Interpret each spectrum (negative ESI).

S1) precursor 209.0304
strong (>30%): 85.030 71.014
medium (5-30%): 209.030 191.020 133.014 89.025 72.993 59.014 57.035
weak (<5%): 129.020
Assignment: [M-H]- of Mucic acid (C6H10O8); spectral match. O=C(O)C(O)C(O)C(O)C(O)C(=O)O. Collision energy 27.5.
Annotated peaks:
  209.030: C6H9O8- precursor
  191.020: C6H7O7- (loss of H2O)
  133.014: C4H5O5- (piece *C(O)C(O)C(O)C(=O)O)
  129.020: C5H5O4- (loss of CH4O4)
  89.025: C3H5O3-
  85.030: C4H5O2-
  72.993: C2HO3-
  71.014: C3H3O2-
  59.014: C2H3O2- acetate or sugar cross-ring ion
  57.035: C3H5O-

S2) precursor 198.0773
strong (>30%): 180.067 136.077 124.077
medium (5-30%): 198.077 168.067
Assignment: Ion C9H12NO4-, likely [M-H]- of C9H13NO4; structure open. Estimated probability 0.98. Collision energy 27.5.
Annotated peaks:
  198.077: C9H12NO4- precursor
  180.067: C9H10NO3- (loss of H2O)
  168.067: C8H10NO3- (loss of CH2O)
  136.077: C8H10NO- (loss of CH2O3)
  124.077: C7H10NO- (loss of C2H2O3)

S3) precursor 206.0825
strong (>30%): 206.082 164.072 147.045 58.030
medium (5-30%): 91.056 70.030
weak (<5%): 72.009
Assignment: [M-H]-, C11H13NO3, CC(=O)NC(Cc1ccccc1)C(=O)O, N-acetylphenylalanine [level 2]. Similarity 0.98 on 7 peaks. Collision energy 27.5.
Annotated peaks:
  206.082: C11H12NO3- precursor
  164.072: C9H10NO2- (loss of C2H2O)
  147.045: C9H7O2- (piece *C(Cc1ccccc1)C(=O)O)
  91.056: C7H7- (piece *Cc1ccccc1)
  72.009: C2H2NO2-
  70.030: C3H4NO-
  58.030: C2H4NO-

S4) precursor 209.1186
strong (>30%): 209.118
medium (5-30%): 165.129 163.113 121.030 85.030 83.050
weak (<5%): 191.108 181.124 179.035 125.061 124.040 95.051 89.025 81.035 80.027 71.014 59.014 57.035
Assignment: The ion is C12H17O3-. Estimated probability 1.00. Collision energy 27.5.
Annotated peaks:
  209.118: C12H17O3- precursor
  191.108: C12H15O2- (loss of H2O)
  181.124: C11H17O2- (loss of CO)
  165.129: C11H17O- (loss of CO2)
  163.113: C11H15O- (loss of CH2O2)
  125.061: C7H9O2- (loss of C5H8O)
  121.030: C7H5O2- (loss of C5H12O)
  95.051: C6H7O-
  89.025: C3H5O3-
  85.030: C4H5O2-
  83.050: C5H7O-
  81.035: C5H5O-
  71.014: C3H3O2-
  59.014: C2H3O2-
  57.035: C3H5O-

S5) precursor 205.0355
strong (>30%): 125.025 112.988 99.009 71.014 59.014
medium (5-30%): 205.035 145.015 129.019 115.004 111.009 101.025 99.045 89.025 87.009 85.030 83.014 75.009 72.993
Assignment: The ion is C7H9O7-. Estimated probability 1.00. Collision energy 27.5.
Annotated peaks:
  205.035: C7H9O7- precursor
  145.015: C5H5O5- (loss of C2H4O2)
  129.019: C5H5O4- (loss of C2H4O3)
  125.025: C6H5O3- (loss of CH4O4)
  115.004: C4H3O4- (loss of C3H6O3)
  112.988: C4HO4- (loss of C3H8O3)
  111.009: C5H3O3- (loss of C2H6O4)
  101.025: C4H5O3-
  99.045: C5H7O2-
  99.009: C4H3O3-
  89.025: C3H5O3-
  87.009: C3H3O3-
  85.030: C4H5O2-
  83.014: C4H3O2-
  75.009: C2H3O3-
  72.993: C2HO3-
  71.014: C3H3O2-
  59.014: C2H3O2-

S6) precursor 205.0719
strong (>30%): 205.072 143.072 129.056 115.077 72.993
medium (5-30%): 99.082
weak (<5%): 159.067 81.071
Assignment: Level 3: related to the [M-H]- ion of Tartaric acid, O=C(O)C(O)C(O)C(=O)O, with +C4H8 (+56.0626 Da). 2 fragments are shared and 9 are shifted. Likely C8H14O6, observed as [M-H]-. The link is tentative. Collision energy 27.5.
Annotated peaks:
  205.072: C8H13O6- precursor
  159.067: C7H11O4- (loss of CH2O2)
  143.072: C7H11O3- (loss of CH2O3)
  129.056: C6H9O3- (loss of C2H4O3)
  115.077: C6H11O2- (loss of C2H2O4)
  99.082: C6H11O-
  72.993: C2HO3-

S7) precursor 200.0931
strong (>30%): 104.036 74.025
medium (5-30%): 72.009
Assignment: The ion is C9H14NO4-. Class: Carboxylic acids and derivatives. Estimated probability 1.00. Collision energy 27.5.
Annotated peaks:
  104.036: C3H6NO3- (loss of C6H8O)
  74.025: C2H4NO2-
  72.009: C2H2NO2-

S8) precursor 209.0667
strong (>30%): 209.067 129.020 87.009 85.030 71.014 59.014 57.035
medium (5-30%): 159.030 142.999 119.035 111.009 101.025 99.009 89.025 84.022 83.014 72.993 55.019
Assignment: Ion C7H13O7-, likely [M-H]- of C7H14O7; structure open. Estimated probability 0.98. Collision energy 27.5.
Structure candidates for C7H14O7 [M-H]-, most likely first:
  2,4,5,6-tetrahydroxy-3-methoxyhexanoic acid, COC(C(O)C(=O)O)C(O)C(O)CO (in silico): 12%
  COC(CO)C(O)C(O)C(O)C(=O)O (in silico): 3%
  not listed: 85%
Annotated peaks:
  209.067: C7H13O7- precursor
  159.030: C6H7O5- (loss of CH6O2)
  142.999: C5H3O5- (loss of C2H10O2)
  129.020: C5H5O4- (loss of C2H8O3)
  119.035: C4H7O4- (loss of C3H6O3)
  111.009: C5H3O3- (loss of C2H10O4)
  101.025: C4H5O3-
  99.009: C4H3O3-
  89.025: C3H5O3-
  87.009: C3H3O3-
  85.030: C4H5O2-
  83.014: C4H3O2-
  72.993: C2HO3-
  71.014: C3H3O2-
  59.014: C2H3O2-
  57.035: C3H5O-
  55.019: C3H3O-

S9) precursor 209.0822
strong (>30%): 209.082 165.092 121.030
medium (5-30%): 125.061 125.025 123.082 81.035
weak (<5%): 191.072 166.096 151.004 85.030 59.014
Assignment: Ion C11H13O4-, likely [M-H]- of C11H14O4; structure open. Estimated probability 0.99. Collision energy 27.5.
Structure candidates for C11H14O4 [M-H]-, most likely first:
  1-(2,4,6-trihydroxyphenyl)pentan-1-one, CCCCC(=O)c1c(O)cc(O)cc1O: 38%
  2-methylbutanoyl phloroglucinol, CCC(C)C(=O)c1c(O)cc(O)cc1O: 16%
  phlorisovalerophenone, CC(C)CC(=O)c1c(O)cc(O)cc1O: 11%
  not listed: 35%
Annotated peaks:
  209.082: C11H13O4- precursor
  191.072: C11H11O3- (loss of H2O)
  165.092: C10H13O2- (loss of CO2)
  125.061: C7H9O2- (loss of C4H4O2)
  125.025: C6H5O3- (loss of C5H8O)
  123.082: C8H11O- (loss of C3H2O3)
  121.030: C7H5O2- (loss of C4H8O2)
  85.030: C4H5O2-
  81.035: C5H5O-
  59.014: C2H3O2-

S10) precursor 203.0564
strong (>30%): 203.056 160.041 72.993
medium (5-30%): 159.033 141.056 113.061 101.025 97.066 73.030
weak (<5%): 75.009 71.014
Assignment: The ion is C8H11O6-. Estimated probability 0.98. Collision energy 27.5.
Annotated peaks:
  203.056: C8H11O6- precursor
  141.056: C7H9O3- (loss of CH2O3)
  113.061: C6H9O2- (loss of C2H2O4)
  101.025: C4H5O3-
  97.066: C6H9O-
  75.009: C2H3O3-
  73.030: C3H5O2-
  72.993: C2HO3-
  71.014: C3H3O2-

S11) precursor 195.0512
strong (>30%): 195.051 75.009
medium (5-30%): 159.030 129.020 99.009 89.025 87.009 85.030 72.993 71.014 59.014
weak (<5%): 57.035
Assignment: Tentative: Gluconic acid (C6H12O7, [M-H]-), O=C(O)C(O)C(O)C(O)C(O)CO, or a close isomer. A positional isomer or stereoisomer could give the same spectrum. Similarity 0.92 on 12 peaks. Collision energy 27.5.
Annotated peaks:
  195.051: C6H11O7- precursor
  159.030: C6H7O5- (loss of 2 H2O)
  129.020: C5H5O4- (loss of CH6O3)
  99.009: C4H3O3- (loss of C2H8O4)
  89.025: C3H5O3-
  87.009: C3H3O3-
  85.030: C4H5O2-
  75.009: C2H3O3-
  72.993: C2HO3-
  71.014: C3H3O2-
  59.014: C2H3O2-
  57.035: C3H5O-

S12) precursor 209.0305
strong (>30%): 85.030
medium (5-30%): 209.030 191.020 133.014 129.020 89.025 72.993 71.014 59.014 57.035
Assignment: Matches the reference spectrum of Mucic acid. Formula C6H10O8, ion [M-H]-, structure O=C(O)C(O)C(O)C(O)C(O)C(=O)O. Isomers are not excluded. Collision energy 27.5.
Annotated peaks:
  209.030: C6H9O8- precursor
  191.020: C6H7O7- (loss of H2O)
  133.014: C4H5O5- (piece *C(O)C(O)C(O)C(=O)O)
  129.020: C5H5O4- (loss of CH4O4)
  89.025: C3H5O3-
  85.030: C4H5O2-
  72.993: C2HO3-
  71.014: C3H3O2-
  59.014: C2H3O2- acetate or sugar cross-ring ion
  57.035: C3H5O-

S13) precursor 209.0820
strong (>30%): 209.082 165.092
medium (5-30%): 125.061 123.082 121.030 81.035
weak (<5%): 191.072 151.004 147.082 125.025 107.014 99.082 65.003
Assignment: Ion C11H13O4-, likely [M-H]- of C11H14O4; structure open. Estimated probability 1.00. Collision energy 27.5.
Structure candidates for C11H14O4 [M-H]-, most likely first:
  1-(2,4,6-trihydroxyphenyl)pentan-1-one, CCCCC(=O)c1c(O)cc(O)cc1O: 38%
  2-methylbutanoyl phloroglucinol, CCC(C)C(=O)c1c(O)cc(O)cc1O: 16%
  phlorisovalerophenone, CC(C)CC(=O)c1c(O)cc(O)cc1O: 11%
  not listed: 35%
Annotated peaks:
  209.082: C11H13O4- precursor
  191.072: C11H11O3- (loss of H2O)
  165.092: C10H13O2- (loss of CO2)
  147.082: C10H11O- (loss of CH2O3)
  125.061: C7H9O2- (loss of C4H4O2)
  125.025: C6H5O3- (loss of C5H8O)
  123.082: C8H11O- (loss of C3H2O3)
  121.030: C7H5O2- (loss of C4H8O2)
  81.035: C5H5O-
  65.003: C4HO-

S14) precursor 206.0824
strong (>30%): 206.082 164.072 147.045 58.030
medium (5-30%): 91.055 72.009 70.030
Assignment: Putatively N-acetylphenylalanine (C11H13NO3, [M-H]-): CC(=O)NC(Cc1ccccc1)C(=O)O. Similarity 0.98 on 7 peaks. Collision energy 27.5.
Annotated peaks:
  206.082: C11H12NO3- precursor
  164.072: C9H10NO2- (loss of C2H2O)
  147.045: C9H7O2- (piece *C(Cc1ccccc1)C(=O)O)
  91.055: C7H7- (piece *Cc1ccccc1)
  72.009: C2H2NO2-
  70.030: C3H4NO-
  58.030: C2H4NO-

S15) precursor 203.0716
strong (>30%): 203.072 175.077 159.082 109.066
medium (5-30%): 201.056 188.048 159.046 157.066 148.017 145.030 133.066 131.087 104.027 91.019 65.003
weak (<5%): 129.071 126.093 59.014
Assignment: The ion is C12H11O3-. Estimated probability 1.00. Collision energy 27.5.
Annotated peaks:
  203.072: C12H11O3- precursor
  175.077: C11H11O2- (loss of CO)
  159.082: C11H11O- (loss of CO2)
  159.046: C10H7O2- (loss of C2H4O)
  157.066: C11H9O- (loss of CH2O2)
  145.030: C9H5O2- (loss of C3H6O)
  133.066: C9H9O- (loss of C3H2O2)
  131.087: C10H11- (loss of C2O3)
  129.071: C10H9- (loss of C2H2O3)
  65.003: C4HO-
  59.014: C2H3O2-

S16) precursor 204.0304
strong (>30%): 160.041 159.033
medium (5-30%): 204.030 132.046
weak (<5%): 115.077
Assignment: Ion C10H6NO4-, likely [M-H]- of C10H7NO4; structure open. Estimated probability 0.98. Collision energy 27.5.
Annotated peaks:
  204.030: C10H6NO4- precursor
  160.041: C9H6NO2- (loss of CO2)
  159.033: C9H5NO2-•
  132.046: C8H6NO- (loss of C2O3)

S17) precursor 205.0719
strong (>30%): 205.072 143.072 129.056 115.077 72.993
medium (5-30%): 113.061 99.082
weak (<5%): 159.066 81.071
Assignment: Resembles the [M-H]- spectrum of Tartaric acid (O=C(O)C(O)C(O)C(=O)O, m/z 149.0092); the precursor differs by +C4H8. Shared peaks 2, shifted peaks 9. Likely C8H14O6, observed as [M-H]-. Treat the relationship as a lead only. Collision energy 27.5.
Annotated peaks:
  205.072: C8H13O6- precursor
  159.066: C7H11O4- (loss of CH2O2)
  143.072: C7H11O3- (loss of CH2O3)
  129.056: C6H9O3- (loss of C2H4O3)
  115.077: C6H11O2- (loss of C2H2O4)
  113.061: C6H9O2- (loss of C2H4O4)
  99.082: C6H11O-
  72.993: C2HO3-

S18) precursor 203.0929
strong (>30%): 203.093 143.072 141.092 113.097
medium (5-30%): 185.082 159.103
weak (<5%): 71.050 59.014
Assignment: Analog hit: 2-Isopropylmalic acid | CC(C)C(O)(CC(=O)O)C(=O)O | [M-H]- | delta +28.0313 | +C2H4. (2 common, 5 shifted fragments) That gives C9H16O5 ([M-H]-). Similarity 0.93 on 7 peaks. Collision energy 27.5.
Annotated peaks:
  203.093: C9H15O5- precursor
  185.082: C9H13O4- (loss of H2O)
  159.103: C8H15O3- (loss of CO2)
  143.072: C7H11O3- (loss of C2H4O2)
  141.092: C8H13O2- (loss of CH2O3)
  113.097: C7H13O- (loss of C2H2O4)
  71.050: C4H7O-
  59.014: C2H3O2-

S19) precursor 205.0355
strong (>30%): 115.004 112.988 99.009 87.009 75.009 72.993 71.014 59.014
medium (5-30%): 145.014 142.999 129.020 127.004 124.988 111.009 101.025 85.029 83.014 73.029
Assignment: The ion is C7H9O7-. Estimated probability 1.00. Collision energy 27.5.
Annotated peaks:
  145.014: C5H5O5- (loss of C2H4O2)
  142.999: C5H3O5- (loss of C2H6O2)
  129.020: C5H5O4- (loss of C2H4O3)
  127.004: C5H3O4- (loss of C2H6O3)
  115.004: C4H3O4- (loss of C3H6O3)
  112.988: C4HO4- (loss of C3H8O3)
  111.009: C5H3O3- (loss of C2H6O4)
  101.025: C4H5O3-
  99.009: C4H3O3-
  87.009: C3H3O3-
  85.029: C4H5O2-
  83.014: C4H3O2-
  75.009: C2H3O3-
  73.029: C3H5O2-
  72.993: C2HO3-
  71.014: C3H3O2-
  59.014: C2H3O2-

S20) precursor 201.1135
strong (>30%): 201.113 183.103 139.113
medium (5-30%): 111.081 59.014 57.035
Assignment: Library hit: Sebacic acid; C10H18O4; [M-H]-; O=C(O)CCCCCCCCC(=O)O. Regioisomers cannot be ruled out by MS2. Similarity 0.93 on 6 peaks. Collision energy 27.5.
Annotated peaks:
  201.113: C10H17O4- precursor
  183.103: C10H15O3- (loss of H2O)
  139.113: C9H15O- (loss of CH2O3)
  111.081: C7H11O- (loss of C3H6O3)
  57.035: C3H5O-

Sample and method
Species named by the depositors: Rhynchosia volubilis
Mass spectrometer: Q Exactive
Project: Reference metabolome of Rhynchosia volubilis, several tissues, redundant spectra removed
